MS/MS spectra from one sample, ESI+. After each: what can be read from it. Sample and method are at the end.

{"Spectrum": 1, "PrecursorCharge": "1+", "PrecursorMz": 382.2366, "peaks": {"382.236": [1000, "precursor"], "314.174": [201, "C19H24NO3+ (C5H8 lost)"], "338.210": [156, "C22H28NO2+ (C2H4O lost)"], "239.179": [147, "C18H23+"], "302.174": [125, "C18H24NO3+ (C6H8 lost)"], "81.070": [98, "C6H9+"], "296.164": [92, "C19H22NO2+ (C5H10O lost)"], "270.148": [91, "C17H20NO2+"], "340.190": [91, "C21H26NO3+ (C3H6 lost)"], "98.023": [87, "C4H4NO2+"], "199.148": [84, "C15H19+"], "281.189": [75, "C20H25O+"], "258.148": [64, "C16H20NO2+"], "288.159": [55, "C17H22NO3+ (C7H10 lost)"], "307.168": [55, "C21H23O2+ (C3H9NO lost)"], "211.148": [54, "C16H19+"], "279.173": [51, "C20H23O+"], "240.187": [49, "C18H24+•"], "227.143": [46, "C16H19O+"], "282.148": [44, "C18H20NO2+"], "197.132": [43, "C15H17+"], "145.101": [40, "C11H13+"], "213.163": [39, "C16H21+"], "241.194": [39, "C18H25+"], "100.039": [37, "C4H6NO2+"], "183.116": [36, "C14H15+"], "364.226": [33, "C24H30NO2+ (H2O lost)"], "74.060": [32, "C3H8NO+"], "152.070": [31, "C8H10NO2+"], "300.158": [28, "C18H22NO3+ (C6H10 lost)"], "171.116": [28, "C13H15+"], "119.085": [28, "C9H11+"], "157.101": [26, "C12H13+"], "268.133": [26, "C17H18NO2+"], "144.065": [25, "C6H10NO3+"], "227.178": 25}}
Assignment: Composition C24H32NO3+; not identified further. (p = 1.00). tR 448 s.

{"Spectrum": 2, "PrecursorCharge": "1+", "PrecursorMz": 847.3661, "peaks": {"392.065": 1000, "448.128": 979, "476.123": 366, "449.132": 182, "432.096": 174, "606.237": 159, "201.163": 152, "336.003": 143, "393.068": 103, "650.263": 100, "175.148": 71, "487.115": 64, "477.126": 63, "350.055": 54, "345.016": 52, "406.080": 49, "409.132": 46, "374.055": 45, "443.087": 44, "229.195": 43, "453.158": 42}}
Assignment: Not annotated. tR 449 s.

{"Spectrum": 3, "PrecursorCharge": "1+", "PrecursorMz": 416.2413, "peaks": {"416.241": [1000, "precursor"], "159.116": [784, "C12H15+"], "188.055": [784, "C7H10NO5+"], "200.091": [531, "C9H14NO4+"], "398.269": 427, "398.229": 413, "173.132": [393, "C13H17+"], "229.195": [357, "C17H25+"], "102.055": [356, "C4H8NO2+"], "271.205": [351, "C19H27O+"], "199.147": [347, "C15H19+"], "58.065": [342, "C3H8N+"], "370.236": [338, "C23H32NO3+ (CH2O2 lost)"], "152.034": [322, "C7H6NO3+"], "120.065": [297, "C4H10NO3+"], "217.158": [259, "C15H21O+"], "227.179": [245, "C17H23+"], "84.044": [242, "C4H6NO+"], "213.163": [239, "C16H21+"], "170.044": [238, "C7H8NO4+"], "126.055": [236, "C6H8NO2+"], "161.132": [236, "C12H17+"], "81.070": [234, "C6H9+"], "105.070": [224, "C8H9+"], "157.101": [223, "C12H13+"], "201.163": [215, "C15H21+"], "134.096": [207, "C9H12N+"], "135.044": [204, "C8H7O2+"], "197.132": [193, "C15H17+"], "210.112": [190, "C11H16NO3+"], "119.085": [184, "C9H11+"], "143.085": [176, "C11H11+"], "74.060": [166, "C3H8NO+"], "187.148": [165, "C14H19+"], "251.179": [164, "C19H23+"], "144.065": [162, "C6H10NO3+"]}}
Assignment: C24H34NO5+; most likely C24H33NO5 as [M+H]+. No structure assigned. (p = 0.95). tR 442 s.

{"Spectrum": 4, "PrecursorCharge": "1+", "PrecursorMz": 319.1532, "peaks": {"319.153": [1000, "precursor"], "301.142": [150, "C18H21O4+ (H2O lost)"], "246.088": [96, "C14H14O4+•"], "197.044": [88, "C9H9O5+"], "257.153": [68, "C17H21O2+ (CH2O3 lost)"], "153.018": [48, "C7H5O4+"], "155.033": [38, "C7H7O4+"], "179.033": [35, "C9H7O4+"], "207.065": [32, "C11H11O4+"], "107.084": 32, "171.028": [28, "C7H7O5+"], "79.053": 27, "95.048": 25, "133.101": [24, "C10H13+"], "149.132": [23, "C11H17+"], "278.174": 23, "179.106": [20, "C11H15O2+"], "245.080": [18, "C14H13O4+ (C4H10O lost)"], "302.146": 18, "272.080": 17, "264.099": [17, "C14H16O5+•"], "283.131": [16, "C18H19O3+ (2 H2O lost)"], "181.049": [16, "C9H9O4+"], "161.095": [16, "C11H13O+"], "229.158": [16, "C16H21O+ (C2H2O4 lost)"], "81.069": 15, "111.044": [14, "C6H7O2+"], "223.093": 14, "93.068": 14, "105.070": [13, "C8H9+"], "188.055": 12, "177.127": [12, "C12H17O+"], "67.053": [11, "C5H7+"], "247.092": 11, "147.116": [11, "C11H15+"], "129.054": [10, "C6H9O3+"]}}
Assignment: C18H23O5+; most likely C18H22O5 as [M+H]+. No structure assigned. (p = 0.90). tR 447 s.

{"Spectrum": 5, "PrecursorCharge": "1+", "PrecursorMz": 430.2937, "peaks": {"214.107": [1000, "C10H16NO4+"], "412.283": [808, "C26H38NO3+ (H2O lost)"], "170.117": [290, "C9H16NO2+"], "182.117": [255, "C10H16NO2+"], "394.273": [165, "C26H36NO2+ (2 H2O lost)"], "413.287": 146, "358.237": [119, "C22H32NO3+ (C4H8O lost)"], "430.296": [117, "precursor"], "340.226": [108, "C22H30NO2+ (C4H10O2 lost)"], "161.132": [102, "C12H17+"], "316.226": [72, "C20H30NO2+"], "196.133": [67, "C11H18NO2+"], "196.096": [66, "C10H14NO3+"], "215.110": 66, "213.163": [63, "C16H21+"], "225.163": [59, "C17H21+"], "163.148": [58, "C12H19+"], "388.284": [56, "C24H38NO3+ (C2H2O lost)"], "243.174": [48, "C17H23O+"], "384.289": [47, "C25H38NO2+ (CH2O2 lost)"], "355.214": 46, "119.085": [42, "C9H11+"], "105.070": [41, "C8H9+"], "261.185": [41, "C17H25O2+"], "69.070": [40, "C5H9+"]}}
Assignment: C26H39NO4, [M+H]+, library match (level 2). SMILES CCC(C)c1c(O)c(C(=O)C2C3C(C)CC(C)CC3C=CC2C2(C)OC2C)c(O)n1C. tR 445 s.

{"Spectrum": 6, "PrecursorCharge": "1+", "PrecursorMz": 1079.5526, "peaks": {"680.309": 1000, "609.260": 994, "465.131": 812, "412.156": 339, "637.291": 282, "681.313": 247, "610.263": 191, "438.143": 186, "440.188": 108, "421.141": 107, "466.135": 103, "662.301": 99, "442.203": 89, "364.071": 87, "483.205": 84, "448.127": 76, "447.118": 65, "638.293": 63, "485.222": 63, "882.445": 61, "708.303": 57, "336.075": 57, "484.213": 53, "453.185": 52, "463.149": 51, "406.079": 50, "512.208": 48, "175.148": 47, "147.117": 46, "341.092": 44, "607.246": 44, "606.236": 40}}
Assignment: Not annotated. tR 448 s.

{"Spectrum": 7, "PrecursorCharge": "1+", "PrecursorMz": 426.2262, "peaks": {"149.132": [1000, "C11H17+"], "426.226": [804, "precursor"], "208.096": [407, "C11H14NO3+"], "81.070": [123, "C6H9+"], "93.070": [85, "C7H9+"], "107.085": [73, "C8H11+"], "150.136": 68, "234.075": [53, "C12H12NO4+"], "219.137": [49, "C14H19O2+"], "152.034": [46, "C7H6NO3+"]}}
Assignment: Composition C25H32NO5+; not identified further. (p = 0.93). tR 446 s.

{"Spectrum": 8, "PrecursorCharge": "1+", "PrecursorMz": 192.0652, "peaks": {"192.064": [1000, "precursor"], "174.055": [775, "C10H8NO2+ (H2O lost)"], "175.058": 42, "151.039": [42, "C8H7O3+ (C2H3N lost)"]}}
Assignment: Composition C10H10NO3+; not identified further. (p = 1.00). tR 444 s.

{"Spectrum": 9, "PrecursorCharge": "1+", "PrecursorMz": 263.1638, "peaks": {"263.164": [1000, "precursor"], "245.153": [187, "C16H21O2+ (H2O lost)"], "151.075": [164, "C9H11O2+"], "147.117": [155, "C11H15+"], "81.070": [133, "C6H9+"], "203.106": [130, "C13H15O2+ (C3H8O lost)"], "97.028": [94, "C5H5O2+"], "95.049": [85, "C6H7O+"], "99.044": [79, "C5H7O2+"], "133.101": [76, "C10H13+"], "181.086": [75, "C10H13O3+ (C6H10 lost)"], "149.132": [70, "C11H17+"], "175.111": [67, "C12H15O+ (C4H8O2 lost)"], "125.059": [63, "C7H9O2+"], "105.070": [61, "C8H9+"], "115.039": [49, "C5H7O3+"], "195.101": [48, "C11H15O3+ (C5H8 lost)"], "107.085": [48, "C8H11+"], "95.085": [48, "C7H11+"], "189.091": [40, "C12H13O2+ (C4H10O lost)"], "163.075": [40, "C10H11O2+"], "79.054": [30, "C6H7+"], "177.091": [30, "C11H13O2+ (C5H10O lost)"], "131.085": [30, "C10H11+"], "73.028": [29, "C3H5O2+"], "67.054": [29, "C5H7+"], "93.070": [27, "C7H9+"], "119.085": [27, "C9H11+"], "208.109": [27, "C12H16O3+•"], "91.054": [25, "C7H7+"], "55.018": [25, "C3H3O+"], "164.083": [24, "C10H12O2+•"], "113.023": [24, "C5H5O3+"], "157.101": [24, "C12H13+"], "109.065": [24, "C7H9O+"], "109.101": [23, "C8H13+"]}}
Assignment: Composition C16H23O3+; not identified further. (p = 1.00). tR 443 s.
Structure candidates for C16H24O4 [M+H-H2O]+, most likely first: CC1CCCC=CC2CC(O)CC2C(O)C=CC(=O)O1, p=0.28 | not listed, p=0.72

{"Spectrum": 10, "PrecursorCharge": "1+", "PrecursorMz": 303.1582, "peaks": {"303.158": [1000, "precursor"], "248.104": [261, "C14H16O4+•"], "181.049": [189, "C9H9O4+"], "258.148": 87, "163.111": [84, "C11H15O+"], "98.023": 46, "113.059": [41, "C6H9O2+"], "155.033": [36, "C7H7O4+"], "93.070": [32, "C7H9+"], "135.117": [31, "C10H15+"], "153.018": [29, "C7H5O4+"], "247.096": [27, "C14H15O4+ (C4H8 lost)"], "133.101": [27, "C10H13+"], "234.088": [26, "C13H14O4+•"], "225.126": [26, "C16H17O+ (C2H6O3 lost)"], "249.108": 26, "81.070": [25, "C6H9+"], "109.101": [24, "C8H13+"], "207.065": [23, "C11H11O4+ (C7H12 lost)"], "153.054": [22, "C8H9O3+"], "67.054": [18, "C5H7+"], "107.085": [18, "C8H11+"], "159.116": [17, "C12H15+"], "149.096": [17, "C10H13O+"], "189.091": [16, "C12H13O2+"], "259.150": 16, "259.170": 16, "253.122": [16, "C17H17O2+ (CH6O2 lost)"], "227.106": [15, "C15H15O2+ (C3H8O2 lost)"], "105.070": [15, "C8H9+"], "285.146": 15, "79.054": [15, "C6H7+"], "257.152": [15, "C17H21O2+ (CH2O2 lost)"], "195.065": [14, "C10H11O4+"], "221.080": [14, "C12H13O4+ (C6H10 lost)"], "235.094": 14}}
Assignment: C18H23O4+; most likely C18H22O4 as [M+H]+. No structure assigned. (p = 0.95). tR 451 s.
Structure candidates for C18H22O4 [M+H]+, most likely first: prosolanapyrone III, CC=CC=CCCCCC=Cc1cc(OC)c(C=O)c(=O)o1, p=0.21 | C=C1CCC(=C(C)C)CC1CC1=C(O)C(=O)C(OC)=CC1=O, p=0.09 | Solanapyrone A, COc1cc(C2C(C)C=CC3CCCCC32)oc(=O)c1C=O, p=0.07 | not listed, p=0.63

{"Spectrum": 11, "PrecursorCharge": "1+", "PrecursorMz": 332.1847, "peaks": {"332.185": [1000, "precursor"], "163.148": [562, "C12H19+"], "188.055": 517, "304.190": [347, "C18H26NO3+ (CO lost)"], "152.034": [325, "C7H6NO3+"], "314.174": [123, "C19H24NO3+ (H2O lost)"], "170.044": [123, "C7H8NO4+"], "102.055": [122, "C4H8NO2+"], "84.044": [120, "C4H6NO+"], "147.116": [93, "C11H15+"], "144.065": [92, "C6H10NO3+"], "107.085": [92, "C8H11+"], "189.127": [79, "C13H17O+"], "161.132": [72, "C12H17+"], "133.101": [69, "C10H13+"], "81.070": [67, "C6H9+"], "288.159": [56, "C17H22NO3+ (C2H4O lost)"], "156.065": [49, "C7H10NO3+"], "68.997": [48, "C3HO2+"], "126.018": [48, "C5H4NO3+"], "126.055": [47, "C6H8NO2+"], "270.148": [47, "C17H20NO2+ (C2H6O2 lost)"], "100.039": [46, "C4H6NO2+"], "135.117": [42, "C10H15+"], "198.076": [42, "C9H12NO4+"], "138.055": [41, "C7H8NO2+"], "105.070": [41, "C8H9+"], "164.151": 39, "149.132": [38, "C11H17+"], "296.163": [38, "C19H22NO2+ (2 H2O lost)"], "305.193": 37, "200.091": [36, "C9H14NO4+"], "182.044": [33, "C8H8NO4+"], "121.101": [31, "C9H13+"], "286.179": [30, "C18H24NO2+ (CH2O2 lost)"], "56.050": [28, "C3H6N+"]}}
Assignment: Composition C19H26NO4+; not identified further. (p = 1.00). tR 446 s.

{"Spectrum": 12, "PrecursorCharge": "1+", "PrecursorMz": 153.0906, "peaks": {"153.091": [1000, "precursor"], "135.080": [383, "C9H11O+ (H2O lost)"], "111.080": [374, "C7H11O+ (C2H2O lost)"], "111.044": [352, "C6H7O2+ (C3H6 lost)"], "112.018": 325, "107.085": [246, "C8H11+ (CH2O2 lost)"], "125.096": [236, "C8H13O+ (CO lost)"], "111.020": 195, "110.060": 189, "115.039": 153, "93.070": [145, "C7H9+ (C2H4O2 lost)"], "112.039": 133, "89.002": 129, "97.028": [99, "C5H5O2+ (C4H8 lost)"], "67.054": [98, "C5H7+ (C4H6O2 lost)"], "88.004": 97, "55.018": [88, "C3H3O+ (C6H10O lost)"], "98.007": 86, "79.054": [70, "C6H7+ (C3H6O2 lost)"], "83.049": [69, "C5H7O+ (C4H6O lost)"], "97.009": 63, "100.014": 58, "136.039": 50, "81.070": [46, "C6H9+ (C3H4O2 lost)"], "109.065": [43, "C7H9O+ (C2H4O lost)"], "101.011": 33, "113.034": 32, "113.016": 32, "117.959": 31, "97.064": [31, "C6H9O+ (C3H4O lost)"], "125.059": [31, "C7H9O2+ (C2H4 lost)"], "91.054": [30, "C7H7+ (C2H6O2 lost)"], "69.033": [29, "C4H5O+ (C5H8O lost)"], "69.070": [27, "C5H9+ (C4H4O2 lost)"], "136.084": 27, "126.091": 26}}
Assignment: Composition C9H13O2+; not identified further. (p = 0.97). tR 445 s.

{"Spectrum": 13, "PrecursorCharge": "1+", "PrecursorMz": 287.1635, "peaks": {"165.054": [1000, "C9H9O3+"], "287.163": [679, "precursor"], "232.109": [161, "C14H16O3+•"], "231.101": [144, "C14H15O3+ (C4H8 lost)"], "139.039": [130, "C7H7O3+"], "133.101": [107, "C10H13+"], "205.085": [97, "C12H13O3+ (C6H10 lost)"], "191.070": [71, "C11H11O3+ (C7H12 lost)"], "209.132": [69, "C16H17+ (C2H6O3 lost)"], "93.070": [68, "C7H9+"], "135.116": [66, "C10H15+"], "113.059": [61, "C6H9O2+"], "81.070": [58, "C6H9+"], "255.137": [57, "C17H19O2+ (CH4O lost)"], "233.116": [57, "C14H17O3+ (C4H6 lost)"], "105.070": [57, "C8H9+"], "219.101": [57, "C13H15O3+ (C5H8 lost)"], "204.114": 52, "179.070": [49, "C10H11O3+"], "91.054": [47, "C7H7+"], "145.101": [47, "C11H13+"], "193.086": [46, "C11H13O3+ (C7H10 lost)"], "166.058": 42, "109.101": [42, "C8H13+"]}}
Assignment: Composition C18H23O3+; not identified further. (p = 0.99). tR 443 s.

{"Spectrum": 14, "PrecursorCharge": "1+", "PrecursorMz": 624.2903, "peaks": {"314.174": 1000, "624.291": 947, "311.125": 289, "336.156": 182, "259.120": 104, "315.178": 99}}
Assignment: Not annotated. tR 444 s.

{"Spectrum": 15, "PrecursorCharge": "1+", "PrecursorMz": 214.1068, "peaks": {"172.096": [1000, "C8H14NO3+ (C2H2O lost)"], "214.107": [374, "precursor"], "57.070": [103, "C4H9+"], "196.096": [78, "C10H14NO3+ (H2O lost)"], "85.065": [62, "C5H9O+"], "86.096": [56, "C5H12N+"], "140.034": [48, "C6H6NO3+ (C4H10O lost)"], "173.099": 44}}
Assignment: Composition C10H16NO4+; not identified further. (p = 1.00). tR 449 s.

{"Spectrum": 16, "PrecursorCharge": "1+", "PrecursorMz": 372.2523, "peaks": {"196.096": [1000, "C10H14NO3+"], "372.252": [951, "precursor"], "178.086": [396, "C10H12NO2+"], "229.194": [270, "C17H25+"], "84.044": [205, "C4H6NO+"], "217.194": [177, "C16H25+"], "152.070": [156, "C8H10NO2+"], "156.065": [141, "C7H10NO3+"], "161.132": [138, "C12H17+"], "149.132": [114, "C11H17+"], "210.112": [110, "C11H16NO3+"], "177.163": [106, "C13H21+"], "121.028": [102, "C7H5O2+"], "189.163": [99, "C14H21+"], "138.055": [94, "C7H8NO2+"], "150.091": [89, "C9H12NO+"], "175.148": [87, "C13H19+"], "203.179": [83, "C15H23+"], "144.065": [80, "C6H10NO3+"], "354.241": [77, "C23H32NO2+ (H2O lost)"], "81.070": [75, "C6H9+"], "109.101": [74, "C8H13+"], "95.085": [71, "C7H11+"], "105.070": [71, "C8H9+"], "173.132": [69, "C13H17+"], "107.085": [68, "C8H11+"], "121.101": [68, "C9H13+"], "95.049": [65, "C6H7O+"], "354.167": 64, "224.128": [61, "C12H18NO3+"], "70.065": [61, "C4H8N+"], "119.085": [60, "C9H11+"], "212.127": [57, "C11H18NO3+"], "197.100": 57, "147.116": [52, "C11H15+"], "328.226": [50, "C21H30NO2+ (C2H4O lost)"]}}
Assignment: C23H34NO3+; most likely C23H33NO3 as [M+H]+. No structure assigned. (p = 0.89). tR 449 s.

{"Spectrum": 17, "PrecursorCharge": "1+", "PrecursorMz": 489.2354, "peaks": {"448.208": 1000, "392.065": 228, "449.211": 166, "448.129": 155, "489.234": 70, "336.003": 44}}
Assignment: Unassigned. tR 447 s.

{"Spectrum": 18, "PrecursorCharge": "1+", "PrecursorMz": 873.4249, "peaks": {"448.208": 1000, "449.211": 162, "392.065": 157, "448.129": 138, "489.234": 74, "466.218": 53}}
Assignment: Unknown. tR 446 s.

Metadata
Sample origin: Alternaria
Acquired on: Q Exactive
Study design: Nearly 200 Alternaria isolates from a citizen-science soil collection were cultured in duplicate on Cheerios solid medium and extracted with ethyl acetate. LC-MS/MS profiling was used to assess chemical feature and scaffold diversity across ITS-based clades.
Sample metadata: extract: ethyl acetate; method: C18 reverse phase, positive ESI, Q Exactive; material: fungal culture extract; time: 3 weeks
Title: Chemical and Genetic Fungal Diversity
